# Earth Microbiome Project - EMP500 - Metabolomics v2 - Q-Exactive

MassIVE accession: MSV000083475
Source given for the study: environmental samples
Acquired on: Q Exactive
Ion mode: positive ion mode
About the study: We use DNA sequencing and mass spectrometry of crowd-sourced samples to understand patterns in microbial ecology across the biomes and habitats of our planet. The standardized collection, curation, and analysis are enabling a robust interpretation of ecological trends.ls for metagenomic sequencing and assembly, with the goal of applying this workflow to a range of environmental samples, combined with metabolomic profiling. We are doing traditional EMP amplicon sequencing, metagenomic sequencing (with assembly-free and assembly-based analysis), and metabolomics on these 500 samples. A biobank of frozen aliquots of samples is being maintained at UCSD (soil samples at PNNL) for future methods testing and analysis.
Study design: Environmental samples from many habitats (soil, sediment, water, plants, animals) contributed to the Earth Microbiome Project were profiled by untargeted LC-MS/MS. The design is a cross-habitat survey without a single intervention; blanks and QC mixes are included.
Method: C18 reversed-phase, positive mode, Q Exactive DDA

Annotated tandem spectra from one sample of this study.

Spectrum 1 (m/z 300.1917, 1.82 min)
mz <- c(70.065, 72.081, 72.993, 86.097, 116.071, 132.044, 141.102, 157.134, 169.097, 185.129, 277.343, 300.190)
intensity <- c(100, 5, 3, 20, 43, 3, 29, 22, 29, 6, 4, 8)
ion <- c("C4H8N+", "C4H10N+", NA, "C5H12N+", "C5H10NO2+", NA, "C7H13N2O+", "C8H17N2O+", "C8H13N2O2+", "C9H17N2O2+", NA, "precursor")
ID: Likely formula C14H25N3O4 ([M+H]+, ion C14H26N3O4+). Likely class: Carboxylic acids and derivatives.
Ranked candidates for C14H25N3O4 [M+H]+: Ala-Ile-Pro, CCC(C)C(NC(=O)C(C)N)C(=O)N1CCCC1C(=O)O 0.21; Ala-Leu-Pro, CC(C)CC(NC(=O)C(C)N)C(=O)N1CCCC1C(=O)O 0.07; something else 0.72

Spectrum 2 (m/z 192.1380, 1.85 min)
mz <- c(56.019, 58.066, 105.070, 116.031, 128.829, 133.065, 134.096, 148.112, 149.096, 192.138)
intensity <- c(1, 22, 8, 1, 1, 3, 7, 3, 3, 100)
ion <- c(NA, "C3H8N+", "C8H9+ loss of C4H9NO", NA, NA, "C9H9O+ loss of C3H9N", "C9H12N+ loss of C3H6O", "C10H14N+ loss of C2H4O", "C10H13O+ loss of C2H5N", "precursor")
ID: Likely formula C12H17NO ([M+H]+, ion C12H18NO+).
Ranked candidates: Phendimetrazine, CC1C(c2ccccc2)OCCN1C as [M+H]+ 0.05; trimethyl-(2-oxo-1-phenylpropyl)azanium, CC(=O)C(c1ccccc1)[N+](C)(C)C as [M]+ 0.05; something else 0.90

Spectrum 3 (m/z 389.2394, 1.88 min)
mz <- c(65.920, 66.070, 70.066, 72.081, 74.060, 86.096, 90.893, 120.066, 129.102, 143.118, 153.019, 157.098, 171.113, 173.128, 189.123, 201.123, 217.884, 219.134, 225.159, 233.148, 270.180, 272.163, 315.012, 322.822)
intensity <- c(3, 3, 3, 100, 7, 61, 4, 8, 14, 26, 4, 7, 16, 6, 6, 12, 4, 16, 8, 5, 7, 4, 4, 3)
ion <- c(NA, NA, NA, "C4H10N+", "C3H8NO+", "C5H12N+", NA, "C4H10NO3+", "C6H13N2O+", "C7H15N2O+", "C7H5O4+", "C7H13N2O2+", "C8H15N2O2+", "C8H17N2O2+", "C8H17N2O3+", "C9H17N2O3+", NA, "C9H19N2O4+", "C12H21N2O2+", NA, NA, NA, NA, NA)
ID: Likely formula C17H32N4O6 ([M+H]+, ion C17H33N4O6+). Likely class: Polypeptides.
Ranked candidates for C17H32N4O6 [M+H]+: CCC(C)C(NC(=O)CN)C(=O)NC(C(=O)NC(C(=O)O)C(C)O)C(C)C (in silico) 0.13; something else 0.87

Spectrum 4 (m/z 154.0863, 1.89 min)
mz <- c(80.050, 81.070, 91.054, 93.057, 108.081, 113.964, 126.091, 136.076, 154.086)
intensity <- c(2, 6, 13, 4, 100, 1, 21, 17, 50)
ion <- c(NA, "C6H9+ loss of C2H3NO2", "C7H7+ loss of CH5NO2", NA, "C7H10N+ loss of CH2O2", NA, "C7H12NO+ loss of CO", "C8H10NO+ loss of H2O", "precursor")
ID: The ion is C8H12NO2+.

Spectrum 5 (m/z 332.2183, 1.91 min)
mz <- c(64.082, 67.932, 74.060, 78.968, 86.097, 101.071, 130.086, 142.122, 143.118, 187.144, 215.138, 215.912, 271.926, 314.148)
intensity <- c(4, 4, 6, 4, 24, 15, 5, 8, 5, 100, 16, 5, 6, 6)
ion <- c(NA, NA, "C3H8NO+", NA, "C5H12N+", "C4H9N2O+", "C6H12NO2+", "C8H16NO+", "C7H15N2O+", "C9H19N2O2+", "C10H19N2O3+", NA, NA, NA)
ID: Likely formula C15H29N3O5 ([M+H]+, ion C15H30N3O5+). Likely class: Carboxylic acids and derivatives.
Ranked candidates for C15H29N3O5 [M+H]+: Thr-Leu-Val, CC(C)CC(NC(=O)C(N)C(C)O)C(=O)NC(C(=O)O)C(C)C 0.16; Thr-Ile-Val, CCC(C)C(NC(=O)C(N)C(C)O)C(=O)NC(C(=O)O)C(C)C 0.11; something else 0.73

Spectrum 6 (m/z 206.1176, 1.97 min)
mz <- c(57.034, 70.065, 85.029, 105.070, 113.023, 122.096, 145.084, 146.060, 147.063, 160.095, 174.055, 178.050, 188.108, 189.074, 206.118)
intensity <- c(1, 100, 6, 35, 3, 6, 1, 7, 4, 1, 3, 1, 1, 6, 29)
ion <- c(NA, "C4H8N+", "C4H5O2+", "C8H9+", NA, "C8H12N+ loss of C4H4O2", NA, "C9H8NO+ loss of C3H8O", NA, NA, NA, NA, NA, NA, "precursor")
ID: Likely formula C12H15NO2 ([M+H]+, ion C12H16NO2+).
Ranked candidates for C12H15NO2 [M+H]+: (3-methylphenyl) pyrrolidine-2-carboxylate, Cc1cccc(OC(=O)C2CCCN2)c1 0.38; (4-methylphenyl) pyrrolidine-2-carboxylate, Cc1ccc(OC(=O)C2CCCN2)cc1 0.08; something else 0.54

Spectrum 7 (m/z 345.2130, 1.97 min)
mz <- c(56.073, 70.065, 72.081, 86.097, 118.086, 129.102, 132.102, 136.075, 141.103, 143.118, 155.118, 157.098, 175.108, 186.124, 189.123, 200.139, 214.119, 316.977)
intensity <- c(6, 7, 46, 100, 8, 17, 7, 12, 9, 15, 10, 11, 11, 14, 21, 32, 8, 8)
ion <- c(NA, "C4H8N+", "C4H10N+", "C5H12N+", "C5H12NO2+", "C6H13N2O+", "C6H14NO2+", "C8H10NO+", "C7H13N2O+", "C7H15N2O+", "C8H15N2O+", "C7H13N2O2+", "C7H15N2O3+", "C8H16N3O2+", "C8H17N2O3+", "C9H18N3O2+", "C9H16N3O3+", NA)
ID: Likely formula C15H28N4O5 ([M+H]+, ion C15H29N4O5+). Likely class: Polypeptides.

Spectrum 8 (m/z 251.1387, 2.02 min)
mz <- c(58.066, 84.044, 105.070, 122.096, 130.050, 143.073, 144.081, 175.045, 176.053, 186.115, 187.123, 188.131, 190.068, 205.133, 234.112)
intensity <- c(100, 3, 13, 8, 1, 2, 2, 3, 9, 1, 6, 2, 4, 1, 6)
ion <- c("C3H8N+", NA, "C8H9+", "C8H12N+", NA, NA, NA, NA, NA, NA, "C12H15N2+ loss of CH2O2 + H2O", NA, NA, NA, "C13H16NO3+ loss of NH3")
ID: Ion formula probably C13H19N2O3+.

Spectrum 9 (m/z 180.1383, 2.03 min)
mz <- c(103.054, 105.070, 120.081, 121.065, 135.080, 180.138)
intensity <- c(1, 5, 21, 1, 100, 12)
ion <- c(NA, "C8H9+ loss of C3H9NO", "C8H10N+ loss of C3H8O", NA, "C9H11O+ loss of C2H7N", "precursor")
ID: The ion is C11H18NO+.

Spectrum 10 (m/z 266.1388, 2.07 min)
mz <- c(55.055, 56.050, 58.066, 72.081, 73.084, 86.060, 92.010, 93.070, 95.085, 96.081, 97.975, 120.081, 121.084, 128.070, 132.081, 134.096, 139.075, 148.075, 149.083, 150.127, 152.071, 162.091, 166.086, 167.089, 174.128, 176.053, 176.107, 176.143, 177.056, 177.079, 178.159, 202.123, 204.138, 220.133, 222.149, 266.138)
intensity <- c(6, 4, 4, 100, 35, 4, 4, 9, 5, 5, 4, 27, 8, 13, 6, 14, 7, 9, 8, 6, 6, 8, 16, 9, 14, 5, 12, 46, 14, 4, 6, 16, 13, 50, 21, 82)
ion <- c("C4H7+", "C3H6N+", "C3H8N+", "C4H10N+", NA, "C4H8NO+", NA, "C7H9+", "C7H11+", "C6H10N+", NA, "C8H10N+", NA, "C6H10NO2+", "C9H10N+", "C9H12N+", "C8H11O2+", "C9H10NO+", NA, "C10H16N+", "C8H10NO2+", "C10H12NO+", "C9H12NO2+", NA, "C12H16N+ loss of C2H4O4", NA, "C11H14NO+ loss of C3H6O3", "C12H18N+ loss of C2H2O4", NA, NA, "C12H20N+ loss of C2O4", "C13H16NO+ loss of CH2O2 + H2O", "C13H18NO+ loss of CH2O3", "C13H18NO2+ loss of CH2O2", "C13H20NO2+ loss of CO2", "precursor")
ID: The ion is C14H20NO4+.

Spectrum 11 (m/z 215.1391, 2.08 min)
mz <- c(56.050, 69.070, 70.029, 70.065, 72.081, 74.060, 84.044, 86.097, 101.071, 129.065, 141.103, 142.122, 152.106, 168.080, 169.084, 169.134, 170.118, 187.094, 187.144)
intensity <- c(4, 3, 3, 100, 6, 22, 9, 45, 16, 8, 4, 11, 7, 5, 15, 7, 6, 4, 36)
ion <- c("C3H6N+", NA, NA, "C4H8N+", "C4H10N+", "C3H8NO+", "C4H6NO+", "C5H12N+", "C4H9N2O+", "C5H9N2O2+ loss of C5H10O", NA, "C8H16NO+ loss of C2H3NO2", "C9H14NO+ loss of CH5NO2", NA, NA, "C9H17N2O+ loss of CH2O2", "C9H16NO2+ loss of CH3NO", NA, "C9H19N2O2+ loss of CO")
ID: Likely formula C10H18N2O3 ([M+H]+, ion C10H19N2O3+).
Ranked candidates for C10H18N2O3 [M+H]+: CC(C)CC1NC(=O)C(C(C)O)NC1=O 0.10; 3-butan-2-yl-6-(1-hydroxyethyl)piperazine-2,5-dione, CCC(C)C1NC(=O)C(C(C)O)NC1=O (in silico) 0.05; something else 0.85

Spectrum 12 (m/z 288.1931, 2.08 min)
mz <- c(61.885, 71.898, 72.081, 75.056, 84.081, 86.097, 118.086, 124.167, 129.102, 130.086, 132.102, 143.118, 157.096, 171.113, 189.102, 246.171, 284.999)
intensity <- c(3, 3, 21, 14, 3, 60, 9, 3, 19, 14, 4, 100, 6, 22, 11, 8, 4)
ion <- c(NA, NA, "C4H10N+", "C2H7N2O+", NA, "C5H12N+", "C5H12NO2+", NA, "C6H13N2O+", "C6H12NO2+", "C6H14NO2+", "C7H15N2O+", "C7H13N2O2+", "C8H15N2O2+", "C11H13N2O+ loss of C2H13NO3", "C12H24NO4+ loss of CH2N2", NA)
ID: Likely formula C13H25N3O4 ([M+H]+, ion C13H26N3O4+).
Ranked candidates for C13H25N3O4 [M+H]+: Gly-Ile-Val, CCC(C)C(NC(=O)CN)C(=O)NC(C(=O)O)C(C)C 0.23; Gly-Leu-Val, CC(C)CC(NC(=O)CN)C(=O)NC(C(=O)O)C(C)C 0.07; something else 0.70

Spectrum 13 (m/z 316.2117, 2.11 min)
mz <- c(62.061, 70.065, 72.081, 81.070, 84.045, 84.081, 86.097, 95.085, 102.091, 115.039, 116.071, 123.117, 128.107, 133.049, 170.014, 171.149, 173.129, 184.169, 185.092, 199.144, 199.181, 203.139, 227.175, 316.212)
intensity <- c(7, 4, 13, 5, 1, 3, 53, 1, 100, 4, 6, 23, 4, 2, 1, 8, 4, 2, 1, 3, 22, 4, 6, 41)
ion <- c("C2H8NO+", "C4H8N+", "C4H10N+", "C6H9+", NA, NA, "C5H12N+", NA, "C5H12NO+", NA, "C5H10NO2+", "C9H15+", NA, NA, NA, NA, NA, NA, NA, NA, NA, NA, NA, "precursor")
ID: Likely formula C16H29NO5 ([M+H]+, ion C16H30NO5+). Likely class: Fatty Acyls.
Ranked candidates for C16H29NO5 [M+H]+: COC(=O)CCC(=O)OCCN1C(C)(C)CC(O)CC1(C)C 0.10; CC1(C)CC(OC(=O)CCCC(=O)O)CC(C)(C)N1CCO (in silico) 0.04; COC(=O)CCC(=O)OC1CC(C)(C)N(CCO)C(C)(C)C1 (in silico) 0.04; something else 0.82

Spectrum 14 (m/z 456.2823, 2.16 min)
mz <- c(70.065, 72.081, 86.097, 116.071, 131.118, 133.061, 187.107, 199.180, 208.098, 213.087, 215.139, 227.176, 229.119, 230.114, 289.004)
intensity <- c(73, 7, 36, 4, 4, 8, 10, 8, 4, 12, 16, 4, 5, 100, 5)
ion <- c("C4H8N+", "C4H10N+", "C5H12N+", NA, NA, "C4H9N2O3+", "C8H15N2O3+", "C11H23N2O+", "C11H14NO3+", "C9H13N2O4+", "C10H19N2O3+", NA, "C10H17N2O4+", "C9H16N3O4+", NA)
ID: Likely formula C21H37N5O6 ([M+H]+, ion C21H38N5O6+). Likely class: Polypeptides.

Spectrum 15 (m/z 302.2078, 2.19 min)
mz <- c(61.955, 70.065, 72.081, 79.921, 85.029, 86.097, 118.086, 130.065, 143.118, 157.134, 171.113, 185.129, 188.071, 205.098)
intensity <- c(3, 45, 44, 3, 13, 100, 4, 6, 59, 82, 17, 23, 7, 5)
ion <- c(NA, "C4H8N+", "C4H10N+", NA, "C4H5O2+", "C5H12N+", "C5H12NO2+", "C9H8N+", "C7H15N2O+", "C8H17N2O+", "C8H15N2O2+", "C9H17N2O2+", NA, NA)
ID: Likely formula C14H27N3O4 ([M+H]+, ion C14H28N3O4+).

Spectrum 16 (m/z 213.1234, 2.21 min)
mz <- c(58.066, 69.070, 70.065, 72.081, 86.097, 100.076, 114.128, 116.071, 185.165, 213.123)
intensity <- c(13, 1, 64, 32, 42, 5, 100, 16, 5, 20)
ion <- c("C3H8N+", NA, "C4H8N+", "C4H10N+", "C5H12N+", "C5H10NO+", "C7H16N+ loss of C3HNO3", "C5H10NO2+ loss of C5H7NO", NA, "precursor")
ID: The ion is C10H17N2O3+. Likely class: Carboxylic acids and derivatives.

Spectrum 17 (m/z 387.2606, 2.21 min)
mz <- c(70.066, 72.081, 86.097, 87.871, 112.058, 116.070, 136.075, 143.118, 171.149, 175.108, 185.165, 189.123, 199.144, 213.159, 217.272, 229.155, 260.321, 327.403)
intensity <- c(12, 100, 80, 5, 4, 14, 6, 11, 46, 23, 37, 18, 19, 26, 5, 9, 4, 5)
ion <- c("C4H8N+", "C4H10N+", "C5H12N+", NA, NA, "C5H10NO2+", "C8H10NO+", "C7H15N2O+", "C9H19N2O+", "C7H15N2O3+", "C10H21N2O+", "C8H17N2O3+", "C10H19N2O2+", "C11H21N2O2+", NA, "C11H21N2O3+", NA, NA)
ID: Likely formula C18H34N4O5 ([M+H]+, ion C18H35N4O5+). Likely class: Polypeptides.

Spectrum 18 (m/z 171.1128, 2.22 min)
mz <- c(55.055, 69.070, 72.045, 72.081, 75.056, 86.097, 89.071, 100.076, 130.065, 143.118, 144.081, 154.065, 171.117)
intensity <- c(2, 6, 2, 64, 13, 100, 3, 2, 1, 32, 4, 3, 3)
ion <- c(NA, "C5H9+", NA, "C4H10N+ loss of C4H5NO2", "C2H7N2O+ loss of C6H8O", "C5H12N+ loss of C3H3NO2", NA, NA, NA, "C7H15N2O+ loss of CO", NA, NA, NA)
ID: The ion is C8H15N2O2+. Likely class: Carboxylic acids and derivatives.
